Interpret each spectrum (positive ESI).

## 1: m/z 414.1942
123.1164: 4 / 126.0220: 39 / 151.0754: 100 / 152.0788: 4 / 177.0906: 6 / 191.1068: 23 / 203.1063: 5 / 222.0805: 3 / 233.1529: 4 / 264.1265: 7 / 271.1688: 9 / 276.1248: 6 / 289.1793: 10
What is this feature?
Likely formula C20H31NO6S ([M+H]+, ion C20H32NO6S+). Confidence 0.95. It comes off at 4.0 min.
Structure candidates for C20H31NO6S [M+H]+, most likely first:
- Cc1c(O)cc2c(c1C)OC(C)(CCCC(C)C(=O)NCCS(=O)(=O)O)CC2 (in silico) 23%
- none of these 77%

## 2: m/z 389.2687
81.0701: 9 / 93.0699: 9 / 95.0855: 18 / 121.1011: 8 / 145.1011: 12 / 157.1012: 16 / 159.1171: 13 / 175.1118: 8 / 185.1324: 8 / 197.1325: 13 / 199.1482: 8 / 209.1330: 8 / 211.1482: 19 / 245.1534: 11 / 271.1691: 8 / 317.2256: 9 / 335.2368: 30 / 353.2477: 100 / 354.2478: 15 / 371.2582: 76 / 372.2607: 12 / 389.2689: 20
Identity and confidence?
The ion is C24H37O4+. Confidence 1.00. It comes off at 4.0 min.

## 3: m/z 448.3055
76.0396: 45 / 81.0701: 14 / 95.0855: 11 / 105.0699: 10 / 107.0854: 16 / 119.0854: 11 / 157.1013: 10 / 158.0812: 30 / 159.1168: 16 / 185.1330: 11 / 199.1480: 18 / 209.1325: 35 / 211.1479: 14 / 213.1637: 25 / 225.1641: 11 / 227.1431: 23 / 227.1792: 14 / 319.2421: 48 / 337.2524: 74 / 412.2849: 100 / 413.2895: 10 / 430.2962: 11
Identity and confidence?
The ion is C26H42NO5+. Confidence 1.00. It comes off at 4.0 min.

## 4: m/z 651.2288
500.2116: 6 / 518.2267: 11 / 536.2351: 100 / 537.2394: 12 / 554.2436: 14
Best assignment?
Not annotated. It comes off at 4.0 min.

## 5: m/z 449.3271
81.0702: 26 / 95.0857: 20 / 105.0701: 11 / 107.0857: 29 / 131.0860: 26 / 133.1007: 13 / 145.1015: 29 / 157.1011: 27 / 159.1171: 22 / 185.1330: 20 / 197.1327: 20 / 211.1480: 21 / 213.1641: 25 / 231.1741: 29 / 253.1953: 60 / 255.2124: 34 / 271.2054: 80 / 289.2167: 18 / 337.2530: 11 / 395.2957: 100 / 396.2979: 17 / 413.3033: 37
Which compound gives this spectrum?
The ion is C27H45O5+. Confidence 1.00. It comes off at 4.0 min.
Structure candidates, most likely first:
- CC(CCC(O)C(C)C1C(O)CC2C3C(O)CC4CC(O)CCC4(C)C3CCC21C)C(=O)O as [M+H-H2O]+ 17%
- CC(CCC(O)C(C)C1CCC2C3C(O)CC4CC(O)CCC4(C)C3CC(O)C12C)C(=O)O as [M+H-H2O]+ 9%
- CC1CCC(C(C)C2CCC3C4C(O)CC5CC(O)CCC5(C)C4CC(O)C23C)OC1=O as [M+H]+ 3%
- CC(CCC(O)C(C)C(=O)O)C1C(O)CC2C3C(O)CC4CC(O)CCC4(C)C3CCC21C as [M+H-H2O]+ 3%
- none of these 68%

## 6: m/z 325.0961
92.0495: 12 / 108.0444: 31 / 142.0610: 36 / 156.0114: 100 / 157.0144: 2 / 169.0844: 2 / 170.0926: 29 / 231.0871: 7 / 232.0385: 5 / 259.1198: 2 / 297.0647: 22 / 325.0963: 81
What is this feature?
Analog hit: sulfacytine | CCn1ccc(NS(=O)(=O)c2ccc(N)cc2)nc1=O | [M+H]+ | delta +30.0106 | +CH2O. Ion C13H17N4O4S+, neutral C13H16N4O4S. The link is tentative. It comes off at 4.1 min.

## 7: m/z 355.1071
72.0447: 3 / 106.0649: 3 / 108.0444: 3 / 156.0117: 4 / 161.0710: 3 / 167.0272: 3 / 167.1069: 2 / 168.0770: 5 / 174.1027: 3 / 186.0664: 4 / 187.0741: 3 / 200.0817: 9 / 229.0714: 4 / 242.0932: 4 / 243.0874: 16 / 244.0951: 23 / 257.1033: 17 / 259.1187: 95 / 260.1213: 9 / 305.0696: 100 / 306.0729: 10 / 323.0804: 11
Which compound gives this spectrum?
Likely formula C14H18N4O5S ([M+H]+, ion C14H19N4O5S+). Confidence 0.97. It comes off at 4.1 min.

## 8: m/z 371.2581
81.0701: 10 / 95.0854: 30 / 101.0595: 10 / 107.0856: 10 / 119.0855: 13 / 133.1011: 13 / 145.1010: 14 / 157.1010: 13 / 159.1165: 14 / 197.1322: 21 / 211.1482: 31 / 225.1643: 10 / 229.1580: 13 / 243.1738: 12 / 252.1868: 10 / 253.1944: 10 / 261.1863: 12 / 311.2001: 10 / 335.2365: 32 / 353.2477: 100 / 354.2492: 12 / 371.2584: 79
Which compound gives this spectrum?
The ion is C24H35O3+. Confidence 1.00. It comes off at 4.1 min.

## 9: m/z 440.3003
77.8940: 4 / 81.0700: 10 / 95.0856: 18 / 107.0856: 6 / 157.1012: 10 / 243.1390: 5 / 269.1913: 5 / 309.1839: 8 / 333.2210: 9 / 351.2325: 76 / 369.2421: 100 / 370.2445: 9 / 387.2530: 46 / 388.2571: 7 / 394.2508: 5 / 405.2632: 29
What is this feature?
Likely formula C24H38O6 ([M+NH4]+, ion C24H42NO6+). Confidence 0.99. It comes off at 4.2 min.
Structure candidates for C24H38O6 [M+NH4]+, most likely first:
- CC(CCC(=O)O)C1CCC2C3C(=O)C(O)C4CC(O)CCC4(C)C3CC(O)C12C 15%
- CC(CCC(=O)O)C1CCC2C3C(O)CC4CC(O)CCC4(C)C3C(=O)C(O)C12C 9%
- none of these 76%

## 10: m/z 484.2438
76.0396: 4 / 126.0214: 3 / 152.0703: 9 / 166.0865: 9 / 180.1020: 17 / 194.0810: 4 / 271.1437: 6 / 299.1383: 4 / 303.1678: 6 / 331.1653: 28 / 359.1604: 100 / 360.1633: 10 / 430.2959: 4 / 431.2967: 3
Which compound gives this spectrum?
Likely formula C26H33N3O6 ([M+H]+, ion C26H34N3O6+). Confidence 0.94. It comes off at 4.2 min.

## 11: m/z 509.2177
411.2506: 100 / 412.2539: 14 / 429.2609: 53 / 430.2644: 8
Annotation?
Likely formula C24H38O8S ([M+Na]+, ion C24H38NaO8S+). Likely class: Steroids and steroid derivatives. Confidence 0.99. It comes off at 4.2 min.
Structure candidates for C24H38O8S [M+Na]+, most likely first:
- CC(CCC(=O)O)C1CCC2C3C(O)CC4CC(OS(=O)(=O)O)CCC4(C)C3CC(=O)C12C (in silico) 13%
- CC(CCC(=O)O)C1CCC2C3C(OS(=O)(=O)O)CC4CC(=O)CCC4(C)C3CC(O)C12C 13%
- CC(CCC(=O)O)C1CCC2C3C(=O)CC4CC(O)CCC4(C)C3CC(OS(=O)(=O)O)C12C (in silico) 3%
- none of these 71%

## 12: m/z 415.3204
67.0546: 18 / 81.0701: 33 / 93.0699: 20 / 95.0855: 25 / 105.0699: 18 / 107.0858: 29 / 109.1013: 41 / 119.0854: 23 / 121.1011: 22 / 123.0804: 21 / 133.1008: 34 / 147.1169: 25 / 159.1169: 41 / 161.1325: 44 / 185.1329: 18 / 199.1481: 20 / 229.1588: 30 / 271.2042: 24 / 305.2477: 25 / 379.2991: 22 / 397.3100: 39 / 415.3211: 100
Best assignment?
The ion is C27H43O3+. Confidence 1.00. It comes off at 4.3 min.

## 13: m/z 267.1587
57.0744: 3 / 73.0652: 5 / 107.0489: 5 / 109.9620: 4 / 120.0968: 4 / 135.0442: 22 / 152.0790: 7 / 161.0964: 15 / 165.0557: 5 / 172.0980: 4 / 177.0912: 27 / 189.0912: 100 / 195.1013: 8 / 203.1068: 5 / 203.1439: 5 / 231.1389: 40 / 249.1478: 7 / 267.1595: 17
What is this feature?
The ion is C15H23O4+. Confidence 1.00. It comes off at 4.3 min.

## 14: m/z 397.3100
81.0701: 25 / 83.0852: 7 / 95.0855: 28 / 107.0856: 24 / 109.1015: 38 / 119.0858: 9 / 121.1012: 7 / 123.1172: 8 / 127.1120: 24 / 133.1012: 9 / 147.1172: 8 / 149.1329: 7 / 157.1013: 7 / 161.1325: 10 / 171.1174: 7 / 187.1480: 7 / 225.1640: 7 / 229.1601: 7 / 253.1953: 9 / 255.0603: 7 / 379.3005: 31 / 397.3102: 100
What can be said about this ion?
The ion is C27H41O2+. Confidence 1.00. It comes off at 4.3 min.

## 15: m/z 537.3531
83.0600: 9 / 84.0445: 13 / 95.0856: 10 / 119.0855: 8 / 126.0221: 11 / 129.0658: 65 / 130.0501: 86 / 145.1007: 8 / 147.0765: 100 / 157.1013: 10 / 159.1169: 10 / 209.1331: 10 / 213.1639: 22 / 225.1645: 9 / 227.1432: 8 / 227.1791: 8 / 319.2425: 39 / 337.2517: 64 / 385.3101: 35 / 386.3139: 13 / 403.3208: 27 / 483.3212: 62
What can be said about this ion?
Tentative: Gln-CA (C29H48N2O7, [M+H]+), CC(CCC(=O)NC(CCC(N)=O)C(=O)O)C1CCC2C3C(O)CC4CC(O)CCC4(C)C3CC(O)C12C, or a close isomer. Alternative with the same formula: Gln-aMCA (CC(CCC(=O)NC(CCC(N)=O)C(=O)O)C1CCC2C3C(O)C(O)C4CC(O)CCC4(C)C3CCC12C). It comes off at 4.3 min.

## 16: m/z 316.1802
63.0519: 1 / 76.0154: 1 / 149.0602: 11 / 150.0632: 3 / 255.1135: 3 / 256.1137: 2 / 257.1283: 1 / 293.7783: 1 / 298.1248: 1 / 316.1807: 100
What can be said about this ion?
No annotation. It comes off at 4.3 min.

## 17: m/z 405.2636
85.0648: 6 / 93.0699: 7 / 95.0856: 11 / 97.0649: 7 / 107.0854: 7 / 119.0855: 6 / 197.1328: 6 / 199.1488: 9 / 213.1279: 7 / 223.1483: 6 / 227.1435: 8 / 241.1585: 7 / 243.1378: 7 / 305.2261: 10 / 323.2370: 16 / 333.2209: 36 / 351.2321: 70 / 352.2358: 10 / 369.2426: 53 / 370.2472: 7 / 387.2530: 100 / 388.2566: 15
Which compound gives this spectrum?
Likely formula C24H36O5 ([M+H]+, ion C24H37O5+). Likely class: Steroids and steroid derivatives. Confidence 0.84. It comes off at 4.4 min.
Structure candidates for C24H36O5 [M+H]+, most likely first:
- 12alpha-hydroxy-3,7-diketocholanic acid, CC(CCC(=O)O)C1CCC2C3C(=O)CC4CC(=O)CCC4(C)C3CC(O)C12C 15%
- 3alpha,12alpha-Dihydroxy-6-oxo-5beta-chol-7-en-24-oic Acid, CC(CCC(=O)O)C1CCC2C3=CC(=O)C4CC(O)CCC4(C)C3CC(O)C21C 9%
- 6,7-diketolithocholic acid, CC(CCC(=O)O)C1CCC2C3C(=O)C(=O)C4CC(O)CCC4(C)C3CCC12C 4%
- 3alpha-Hydroxy-1,7-dioxo-5beta-cholan-24-oic Acid, CC(CCC(=O)O)C1CCC2C3C(=O)CC4CC(O)CC(=O)C4(C)C3CCC12C 4%
- 2beta,3beta-Dihydroxy-6-oxo-5alpha-chol-7-en-24-oic acid, CC(CCC(=O)O)C1CCC2C3=CC(=O)C4CC(O)C(O)CC4(C)C3CCC21C 3%
- none of these 65%

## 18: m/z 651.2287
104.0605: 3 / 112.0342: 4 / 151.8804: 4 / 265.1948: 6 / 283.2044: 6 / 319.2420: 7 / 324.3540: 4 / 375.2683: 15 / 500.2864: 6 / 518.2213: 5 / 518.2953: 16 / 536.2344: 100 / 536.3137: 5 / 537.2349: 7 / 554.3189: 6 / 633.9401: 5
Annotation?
Not annotated. It comes off at 4.4 min.

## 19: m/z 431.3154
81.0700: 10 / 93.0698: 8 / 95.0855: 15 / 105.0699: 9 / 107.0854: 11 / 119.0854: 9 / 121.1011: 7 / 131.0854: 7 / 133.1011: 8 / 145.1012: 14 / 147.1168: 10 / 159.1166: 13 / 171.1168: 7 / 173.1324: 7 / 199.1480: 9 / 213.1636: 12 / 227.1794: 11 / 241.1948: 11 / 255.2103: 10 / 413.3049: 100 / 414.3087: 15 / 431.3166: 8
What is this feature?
The ion is C27H43O4+. Confidence 1.00. It comes off at 4.4 min.

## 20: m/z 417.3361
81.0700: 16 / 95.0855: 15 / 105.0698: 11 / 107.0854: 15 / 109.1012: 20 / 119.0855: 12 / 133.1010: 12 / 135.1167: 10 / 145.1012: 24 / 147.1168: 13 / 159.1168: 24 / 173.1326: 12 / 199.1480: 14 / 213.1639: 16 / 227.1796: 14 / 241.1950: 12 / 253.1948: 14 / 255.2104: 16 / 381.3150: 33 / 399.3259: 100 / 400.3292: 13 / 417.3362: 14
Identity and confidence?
The ion is C27H45O3+. Confidence 1.00. It comes off at 4.4 min.

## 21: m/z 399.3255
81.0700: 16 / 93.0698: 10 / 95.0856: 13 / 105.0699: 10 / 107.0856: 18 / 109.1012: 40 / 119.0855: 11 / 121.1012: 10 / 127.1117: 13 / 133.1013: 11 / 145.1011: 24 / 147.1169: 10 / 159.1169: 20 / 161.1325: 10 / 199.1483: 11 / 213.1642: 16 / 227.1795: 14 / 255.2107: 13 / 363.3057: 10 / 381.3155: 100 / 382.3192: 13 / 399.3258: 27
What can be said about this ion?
The ion is C27H43O2+. Likely class: Steroids and steroid derivatives. Confidence 1.00. It comes off at 4.5 min.

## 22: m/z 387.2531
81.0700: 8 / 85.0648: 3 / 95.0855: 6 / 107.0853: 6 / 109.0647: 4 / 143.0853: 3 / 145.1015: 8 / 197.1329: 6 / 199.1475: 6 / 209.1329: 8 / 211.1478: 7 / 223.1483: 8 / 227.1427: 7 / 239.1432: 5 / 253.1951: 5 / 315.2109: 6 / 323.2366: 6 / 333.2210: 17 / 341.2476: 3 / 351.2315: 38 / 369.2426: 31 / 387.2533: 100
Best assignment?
The ion is C24H35O4+. Likely class: Steroids and steroid derivatives. Confidence 1.00. It comes off at 4.5 min.

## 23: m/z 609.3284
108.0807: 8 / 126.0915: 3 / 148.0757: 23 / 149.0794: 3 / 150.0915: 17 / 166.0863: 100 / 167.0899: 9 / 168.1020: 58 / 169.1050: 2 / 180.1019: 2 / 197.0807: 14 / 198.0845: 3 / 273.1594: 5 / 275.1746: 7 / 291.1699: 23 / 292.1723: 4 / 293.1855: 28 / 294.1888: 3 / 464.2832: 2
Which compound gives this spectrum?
The ion is C33H45N4O7+. Confidence 0.96. It comes off at 4.5 min.

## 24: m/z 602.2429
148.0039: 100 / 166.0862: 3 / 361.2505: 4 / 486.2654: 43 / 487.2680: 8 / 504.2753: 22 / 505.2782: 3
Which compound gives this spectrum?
taurodeoxycholic acid 3-sulfate, CC(CCC(=O)NCCS(=O)(=O)O)C1CCC2C3CCC4CC(OS(=O)(=O)O)CCC4(C)C3CC(O)C12C or a close isomer (C26H45NO9S2, [M+Na]+). Confidence 0.97. It comes off at 4.5 min.
Structure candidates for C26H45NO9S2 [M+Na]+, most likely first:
- taurodeoxycholic acid 3-sulfate, CC(CCC(=O)NCCS(=O)(=O)O)C1CCC2C3CCC4CC(OS(=O)(=O)O)CCC4(C)C3CC(O)C12C 35%
- Taurochenodeoxycholic acid 3-sulfate, CC(CCC(=O)NCCS(=O)(=O)O)C1CCC2C3C(O)CC4CC(OS(=O)(=O)O)CCC4(C)C3CCC12C 8%
- Taurochenodeoxycholic acid 7-sulfate, CC(CCC(=O)NCCS(=O)(=O)O)C1CCC2C3C(OS(=O)(=O)O)CC4CC(O)CCC4(C)C3CCC12C 5%
- none of these 52%

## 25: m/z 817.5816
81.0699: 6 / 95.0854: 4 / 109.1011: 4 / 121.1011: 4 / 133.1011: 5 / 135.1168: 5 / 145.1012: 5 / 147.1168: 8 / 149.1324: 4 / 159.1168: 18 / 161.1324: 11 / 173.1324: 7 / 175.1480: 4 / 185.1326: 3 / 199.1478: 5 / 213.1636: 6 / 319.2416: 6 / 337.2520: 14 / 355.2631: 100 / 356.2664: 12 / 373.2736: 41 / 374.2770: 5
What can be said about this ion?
The ion is C48H81O10+. Likely class: Steroids and steroid derivatives. Confidence 1.00. It comes off at 4.6 min.
Structure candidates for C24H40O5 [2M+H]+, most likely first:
- Muricholic acid, CC(CCC(=O)O)C1CCC2C3C(O)C(O)C4CC(O)CCC4(C)C3CCC12C 30%
- none of these 70%

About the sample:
Organism: Mus musculus
Acquired on: Q Exactive
Preparation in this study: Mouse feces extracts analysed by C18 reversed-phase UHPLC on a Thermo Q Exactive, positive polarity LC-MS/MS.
Medium: high-fat diet
Material: feces
Title: SEED - Fpr1
Keywords: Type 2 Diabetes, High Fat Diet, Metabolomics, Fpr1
